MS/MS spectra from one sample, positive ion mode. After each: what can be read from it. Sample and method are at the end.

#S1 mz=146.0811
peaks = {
    58.066: (9, "C3H8N+ loss of C3H4O3"),
    72.081: (100, "C4H10N+ loss of C2H2O3"),
    81.034: (9, "C5H5O+ loss of CH7NO2"),
    82.066: (7, "C5H8N+ loss of CH2O2 + H2O"),
    83.050: (6, "C5H7O+ loss of CH5NO2"),
    84.045: (6, "C4H6NO+ loss of C2H6O2"),
    84.081: (7, "C5H10N+ loss of CH2O3"),
    86.060: (9, "C4H8NO+ loss of C2H4O2"),
    86.097: 10,
    100.048: 22,
    100.076: (9, "C5H10NO+ loss of CH2O2"),
    110.060: (10, "C6H8NO+ loss of 2 H2O"),
    111.044: (8, "C6H7O2+ loss of H2O + NH3"),
    112.112: 22,
    118.065: 28,
    128.070: (12, "C6H10NO2+ loss of H2O"),
    129.139: 9,
    146.081: (25, "C6H12NO3+ (precursor)")
}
Tentative composition C6H12NO3+. Eluted at 2.0 min.

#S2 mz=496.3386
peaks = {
    60.081: (10, "C3H10N+"),
    71.074: 3,
    86.097: (36, "C5H12N+"),
    104.107: (36, "C5H14NO+"),
    125.000: (22, "C2H6O4P+"),
    184.073: (100, "C5H15NO4P+"),
    478.329: 4,
    496.339: (18, "C24H51NO7P+ (precursor)")
}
LPC 16:0, C24H50NO7P, [M+H]+; lysophosphatidylcholine by its class-specific fragments. Branching and the place of the chain on the backbone are not determined. Eluted at 2.9 min.

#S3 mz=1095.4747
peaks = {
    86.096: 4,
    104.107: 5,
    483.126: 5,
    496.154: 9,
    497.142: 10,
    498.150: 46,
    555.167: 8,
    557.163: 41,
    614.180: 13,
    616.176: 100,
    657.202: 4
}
No confident match or formula. Eluted at 2.9 min.

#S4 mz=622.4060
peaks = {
    60.082: (6, "C3H10N+"),
    71.074: 3,
    86.097: (34, "C5H12N+"),
    104.107: 3,
    125.000: (21, "C2H6O4P+"),
    184.073: (100, "C5H15NO4P+"),
    622.408: (9, "C31H61NO9P+ (precursor)")
}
Likely formula C31H61NO9P ([M]+, ion C31H61NO9P+). Class: Glycerophospholipids. Eluted at 3.0 min.

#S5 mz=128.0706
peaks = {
    55.055: (11, "C4H7+ loss of C2H3NO2"),
    57.045: 23,
    82.066: (100, "C5H8N+ loss of CH2O2"),
    86.006: 11,
    86.061: (6, "C4H8NO+ loss of C2H2O"),
    100.076: (13, "C5H10NO+ loss of CO"),
    110.060: (12, "C6H8NO+ loss of H2O"),
    128.071: (84, "C6H10NO2+ (precursor)")
}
Ion formula C6H10NO2+; adduct and structure open. Eluted at 1.7 min.

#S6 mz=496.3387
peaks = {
    57.071: 3,
    60.081: (15, "C3H10N+"),
    71.074: 5,
    86.097: (47, "C5H12N+"),
    104.107: (85, "C5H14NO+"),
    125.000: (25, "C2H6O4P+"),
    184.073: (100, "C5H15NO4P+"),
    478.329: (7, "C24H49NO6P+ loss of H2O"),
    496.339: (41, "C24H51NO7P+ (precursor)")
}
[M+H]+ of LPC 16:0, C24H50NO7P (rule-based lipid annotation). The spectrum gives chain length, not branching or attachment site. Eluted at 3.1 min.

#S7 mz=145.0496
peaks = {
    53.039: (7, "C4H5+ loss of C2H4O4"),
    55.019: (5, "C3H3O+ loss of C3H6O3"),
    57.034: (4, "C3H5O+ loss of C3H4O3"),
    59.941: 4,
    71.050: (29, "C4H7O+ loss of C2H2O3"),
    81.034: (10, "C5H5O+ loss of CH2O2 + H2O"),
    85.029: (4, "C4H5O2+ loss of C2H4O2"),
    97.008: 3,
    99.044: (100, "C5H7O2+ loss of CH2O2"),
    121.966: 8,
    122.019: 39,
    127.039: (23, "C6H7O3+ loss of H2O"),
    145.049: (14, "C6H9O4+ (precursor)")
}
Ion formula C6H9O4+; adduct and structure open. Eluted at 2.0 min.

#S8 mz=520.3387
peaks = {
    60.081: (8, "C3H10N+"),
    71.074: 3,
    86.097: (34, "C5H12N+"),
    104.107: (34, "C5H14NO+"),
    125.000: (21, "C2H6O4P+"),
    184.073: (100, "C5H15NO4P+"),
    520.340: (16, "C26H51NO7P+ (precursor)")
}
lysophosphatidylcholine; LPC 18:2; C26H50NO7P; [M+H]+. Double-bond position and branching are not determined. Eluted at 3.0 min.

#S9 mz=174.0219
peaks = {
    58.996: (6, "C2H3S+"),
    72.081: 4,
    86.006: (100, "C3H4NS+ loss of C3H4O3"),
    128.016: (58, "C5H6NOS+ loss of CH2O2"),
    132.011: (33, "C4H6NO2S+ loss of C2H2O"),
    174.022: (42, "C6H8NO3S+ (precursor)")
}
Likely formula C6H7NO3S ([M+H]+, ion C6H8NO3S+). Eluted at 1.7 min.
Possible structures for C6H7NO3S [M+H]+ (probability): 0.21 CC(=O)C1=NC(C(=O)O)CS1 (in silico) | 0.07 7-oxo-4-thia-1-azabicyclo[3.2.0]heptane-2-carboxylic acid, O=C(O)C1CSC2CC(=O)N21 | 0.72 not listed

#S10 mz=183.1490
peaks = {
    55.055: (7, "C4H7+"),
    57.071: (43, "C4H9+"),
    72.081: (100, "C4H10N+"),
    83.050: (13, "C5H7O+"),
    84.081: 4,
    100.076: (93, "C5H10NO+ loss of C5H9N"),
    156.138: (8, "C9H18NO+ loss of HCN")
}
Ion formula C10H19N2O+; adduct and structure open. Eluted at 2.5 min.

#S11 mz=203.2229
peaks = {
    58.066: (11, "C3H8N+"),
    72.081: (6, "C4H10N+"),
    84.081: (26, "C5H10N+"),
    112.112: 100,
    129.139: (87, "C7H17N2+ from *CCCCNCCCN"),
    148.977: 4,
    203.223: (22, "C10H27N4+ (precursor)")
}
Putatively Spermine (C10H26N4, [M+H]+): NCCCNCCCCNCCCN. Eluted at 1.8 min.

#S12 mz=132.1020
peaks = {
    69.071: (6, "C5H9+ loss of CH5NO2"),
    86.097: (100, "C5H12N+ loss of CH2O2"),
    90.055: 4,
    99.004: 14,
    122.019: 24
}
Likely formula C6H13NO2 ([M+H]+, ion C6H14NO2+). Class: Carboxylic acids and derivatives. Eluted at 2.0 min.
Possible structures for C6H13NO2 [M+H]+ (probability): 0.15 Leucine, CC(C)CC(N)C(=O)O | 0.13 Isoleucine, CCC(C)C(N)C(=O)O | 0.03 Norleucine, CCCCC(N)C(=O)O | 0.69 not listed

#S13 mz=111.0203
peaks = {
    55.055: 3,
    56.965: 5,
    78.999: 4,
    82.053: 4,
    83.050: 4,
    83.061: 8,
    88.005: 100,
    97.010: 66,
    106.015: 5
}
No confident match or formula. Eluted at 1.8 min.

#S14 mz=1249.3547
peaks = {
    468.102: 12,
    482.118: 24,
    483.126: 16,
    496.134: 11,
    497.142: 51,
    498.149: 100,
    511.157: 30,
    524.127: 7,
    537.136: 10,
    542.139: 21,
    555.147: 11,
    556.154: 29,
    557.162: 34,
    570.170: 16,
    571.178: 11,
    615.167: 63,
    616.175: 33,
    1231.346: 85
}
Unassigned. Eluted at 2.8 min.

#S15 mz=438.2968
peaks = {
    55.055: 8,
    56.050: 7,
    57.071: 4,
    58.066: 4,
    67.055: 4,
    69.071: 7,
    70.066: 4,
    81.070: (3, "C6H9+"),
    83.086: (5, "C6H11+"),
    84.081: (25, "C5H10N+"),
    98.985: (7, "H4O4P+"),
    142.027: (4, "C2H9NO4P+"),
    155.010: (9, "C3H8O5P+"),
    266.284: (100, "C18H36N+"),
    284.294: (47, "C18H38NO+"),
    364.261: (5, "C18H39NO4P+ loss of C3H6O2"),
    420.287: (35, "C21H43NO5P+ loss of H2O"),
    438.297: (76, "C21H45NO6P+ (precursor)")
}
C21H44NO6P, seen as [M+H]+: LPE O-16:1. Double-bond position and branching are not determined. (ether lysophosphatidylethanolamine). Eluted at 2.9 min.

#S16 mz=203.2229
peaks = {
    58.066: (11, "C3H8N+"),
    72.081: (7, "C4H10N+"),
    84.081: (27, "C5H10N+"),
    86.097: 3,
    112.112: 100,
    129.139: (80, "C7H17N2+ from *CCCCNCCCN"),
    203.223: (20, "C10H27N4+ (precursor)")
}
[M+H]+ of Spermine (C10H26N4); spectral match. NCCCNCCCCNCCCN. Eluted at 1.9 min.

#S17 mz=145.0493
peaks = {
    53.039: (6, "C4H5+ loss of C2H4O4"),
    55.019: (5, "C3H3O+ loss of C3H6O3"),
    57.034: (4, "C3H5O+ loss of C3H4O3"),
    59.941: 7,
    71.050: (31, "C4H7O+ loss of C2H2O3"),
    81.034: (10, "C5H5O+ loss of CH2O2 + H2O"),
    84.960: 4,
    85.029: (6, "C4H5O2+ loss of C2H4O2"),
    99.044: (100, "C5H7O2+ loss of CH2O2"),
    121.966: 7,
    122.019: 31,
    127.039: (25, "C6H7O3+ loss of H2O"),
    145.049: (16, "C6H9O4+ (precursor)")
}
Ion formula C6H9O4+; adduct and structure open. Eluted at 1.8 min.

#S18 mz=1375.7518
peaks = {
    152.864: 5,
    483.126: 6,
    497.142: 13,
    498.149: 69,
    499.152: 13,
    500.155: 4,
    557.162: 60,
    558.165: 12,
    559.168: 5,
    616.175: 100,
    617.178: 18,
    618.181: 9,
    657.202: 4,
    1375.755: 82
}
No annotation. Eluted at 3.1 min.

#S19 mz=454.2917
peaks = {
    55.055: 3,
    57.034: (6, "C3H5O+"),
    57.071: (20, "C4H9+"),
    62.061: (7, "C2H8NO+"),
    67.055: 3,
    69.070: (4, "C5H9+"),
    71.086: (16, "C5H11+"),
    81.070: (5, "C6H9+"),
    83.086: (4, "C6H11+"),
    85.102: (7, "C6H13+"),
    95.086: (8, "C7H11+"),
    109.101: 4,
    282.279: (6, "C18H36NO+"),
    313.273: (100, "C19H37O3+")
}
LPE 16:0, C21H44NO7P, [M+H]+; lysophosphatidylethanolamine by its class-specific fragments. Branching and the place of the chain on the backbone are not determined. Eluted at 2.9 min.

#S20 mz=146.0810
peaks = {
    58.066: (7, "C3H8N+ loss of C3H4O3"),
    72.053: 6,
    72.081: (100, "C4H10N+ loss of C2H2O3"),
    81.034: (12, "C5H5O+ loss of CH7NO2"),
    82.066: (8, "C5H8N+ loss of CH2O2 + H2O"),
    83.049: (7, "C5H7O+ loss of CH5NO2"),
    86.060: (8, "C4H8NO+ loss of C2H4O2"),
    86.097: 18,
    100.048: 20,
    100.076: (12, "C5H10NO+ loss of CH2O2"),
    110.060: (8, "C6H8NO+ loss of 2 H2O"),
    111.044: (8, "C6H7O2+ loss of H2O + NH3"),
    112.112: 21,
    118.065: 30,
    118.968: 6,
    128.071: (10, "C6H10NO2+ loss of H2O"),
    129.139: 11,
    146.081: (26, "C6H12NO3+ (precursor)")
}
Tentative composition C6H12NO3+. Eluted at 1.8 min.

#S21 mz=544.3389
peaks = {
    60.081: (8, "C3H10N+"),
    71.074: 4,
    86.097: (37, "C5H12N+"),
    98.984: 3,
    104.107: (32, "C5H14NO+"),
    125.000: (23, "C2H6O4P+"),
    184.073: (100, "C5H15NO4P+"),
    544.340: (14, "C28H51NO7P+ (precursor)")
}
Lipid: LPC 20:4 (C28H50NO7P, [M+H]+). Double-bond position and branching are not determined. Eluted at 3.1 min.

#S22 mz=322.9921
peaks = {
    55.019: 4,
    67.018: 7,
    69.034: 4,
    70.066: 9,
    71.050: 3,
    81.034: (25, "C5H5O+"),
    98.985: (39, "H4O4P+"),
    99.045: (9, "C5H7O2+"),
    109.029: (100, "C6H5O2+"),
    127.039: (90, "C6H7O3+"),
    136.062: 6,
    137.046: 9,
    188.995: 6,
    207.005: 58,
    225.015: 4,
    304.982: (9, "C6H11O10P2+ loss of H2O"),
    322.993: (19, "C6H13O11P2+ (precursor)")
}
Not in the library, but it fragments like Inositol 3,4-bisphosphate (O=P(O)(O)OC1C(O)C(O)C(O)C(O)C1OP(=O)(O)O) offset by -18.0106 = -H2O. Ion formula C6H13O11P2+. Reads as water lost: an anhydro form, or an in-source dehydration ion of the same compound. The link is tentative. Eluted at 1.7 min.

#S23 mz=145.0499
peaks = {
    53.039: (6, "C4H5+ loss of C2H4O4"),
    55.019: (5, "C3H3O+ loss of C3H6O3"),
    57.034: 4,
    62.930: 14,
    71.050: (29, "C4H7O+ loss of C2H2O3"),
    81.034: (9, "C5H5O+ loss of CH2O2 + H2O"),
    85.029: (6, "C4H5O2+ loss of C2H4O2"),
    97.008: 5,
    99.044: (100, "C5H7O2+ loss of CH2O2"),
    103.956: 4,
    121.966: 42,
    122.019: 40,
    127.039: (21, "C6H7O3+ loss of H2O"),
    145.050: (12, "C6H9O4+ (precursor)")
}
Ion formula C6H9O4+; adduct and structure open. Eluted at 2.2 min.

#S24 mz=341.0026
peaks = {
    67.019: (6, "C4H3O+"),
    70.066: 5,
    70.079: 10,
    70.083: 8,
    81.034: (25, "C5H5O+"),
    98.985: (65, "H4O4P+"),
    99.044: (4, "C5H7O2+"),
    109.029: (100, "C6H5O2+"),
    127.039: (75, "C6H7O3+"),
    169.136: 4,
    207.005: 38,
    225.016: 8,
    238.900: (5, "HO11P2+"),
    243.026: (10, "C6H12O8P+ loss of H3PO4"),
    254.721: 4,
    304.982: (10, "C6H11O10P2+ loss of 2 H2O"),
    317.868: 9,
    322.992: (51, "C6H13O11P2+ loss of H2O")
}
Likely formula C6H14O12P2 ([M+H]+, ion C6H15O12P2+). Class: Organooxygen compounds. Eluted at 1.7 min.
Possible structures for C6H14O12P2 [M+H]+ (probability): 0.16 1,6-di-O-phosphono-fructose, O=C(COP(=O)(O)O)C(O)C(O)C(O)COP(=O)(O)O | 0.14 Fosfructose, O=P(O)(O)OCC1OC(O)(COP(=O)(O)O)C(O)C1O | 0.09 1D-Myo-inositol 1,3-bisphosphate, O=P(O)(O)OC1C(O)C(O)C(O)C(OP(=O)(O)O)C1O | 0.07 Glucose-1,6-diphosphate, O=P(O)(O)OCC1OC(OP(=O)(O)O)C(O)C(O)C1O | 0.04 O=P(O)(O)OCC1OC(O)C(OP(=O)(O)O)C(O)C1O (in silico) | 0.50 not listed

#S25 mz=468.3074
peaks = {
    57.071: (22, "C4H9+"),
    62.061: (31, "C2H8NO+"),
    71.086: (15, "C5H11+"),
    85.102: (8, "C6H13+"),
    86.097: (9, "C5H12N+"),
    95.086: (8, "C7H11+"),
    98.984: (10, "H4O4P+"),
    104.107: (17, "C5H14NO+"),
    155.011: (6, "C3H8O5P+"),
    184.073: (18, "C5H15NO4P+"),
    296.295: (13, "C19H38NO+"),
    327.289: (100, "C20H39O3+"),
    407.256: (9, "C20H40O6P+ loss of C2H7NO"),
    450.296: 7,
    452.071: 7,
    453.077: 7,
    466.084: 6,
    468.301: 8
}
Ion formula C22H47NO7P+; adduct and structure open. Class: Glycerophospholipids. Eluted at 3.0 min.

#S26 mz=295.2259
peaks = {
    55.055: (17, "C4H7+"),
    67.055: (38, "C5H7+"),
    69.070: (24, "C5H9+"),
    71.086: (20, "C5H11+"),
    79.055: (29, "C6H7+"),
    81.034: (35, "C5H5O+"),
    81.070: (42, "C6H9+"),
    91.055: (18, "C7H7+"),
    93.070: (38, "C7H9+"),
    95.050: (21, "C6H7O+"),
    95.086: (22, "C7H11+"),
    105.070: (18, "C8H9+"),
    107.086: (25, "C8H11+"),
    121.101: (14, "C9H13+"),
    151.112: (24, "C10H15O+"),
    161.132: (14, "C12H17+"),
    179.143: (32, "C12H19O+"),
    277.216: (100, "C18H29O2+ loss of H2O")
}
Ion formula C18H31O3+; adduct and structure open. Eluted at 3.0 min.

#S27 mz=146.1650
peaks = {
    58.066: (8, "C3H8N+ loss of C4H12N2"),
    72.081: (100, "C4H10N+ from *CCCCN"),
    81.034: 13,
    82.066: 9,
    84.045: 7,
    84.081: 8,
    86.060: 11,
    86.097: (22, "C5H12N+ loss of C2H8N2"),
    100.048: 20,
    100.076: 11,
    110.060: 9,
    111.044: 7,
    112.112: 24,
    118.065: 29,
    118.967: 9,
    128.071: 13,
    129.139: (11, "C7H17N2+ loss of NH3"),
    146.165: (11, "C7H20N3+ (precursor)")
}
C7H19N3, seen as [M+H]+; assigned to spermidine, NCCCCNCCCN. Eluted at 1.7 min.
Possible structures for C7H19N3 [M+H]+ (probability): 0.93 spermidine, NCCCCNCCCN | 0.07 not listed

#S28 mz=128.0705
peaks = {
    55.055: (12, "C4H7+ loss of C2H3NO2"),
    57.045: 20,
    80.050: 3,
    82.066: (100, "C5H8N+ loss of CH2O2"),
    86.006: 9,
    86.060: (7, "C4H8NO+ loss of C2H2O"),
    100.076: (15, "C5H10NO+ loss of CO"),
    110.060: (11, "C6H8NO+ loss of H2O"),
    128.071: (89, "C6H10NO2+ (precursor)")
}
Ion formula C6H10NO2+; adduct and structure open. Eluted at 1.8 min.

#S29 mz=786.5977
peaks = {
    60.081: (6, "C3H10N+"),
    71.073: 3,
    86.097: (31, "C5H12N+"),
    125.000: (21, "C2H6O4P+"),
    184.073: (100, "C5H15NO4P+")
}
Lipid: PC 36:2 (C44H84NO8P, [M+H]+). Eluted at 3.1 min.

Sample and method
Organism or sample type: Golden Syrian hamster
Mass spectrometer: Q Exactive Plus
Material: spleen
Method: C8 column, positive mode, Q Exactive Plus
Health: infected with Leishmania donovani
Treatment: no antibiotics
Dataset: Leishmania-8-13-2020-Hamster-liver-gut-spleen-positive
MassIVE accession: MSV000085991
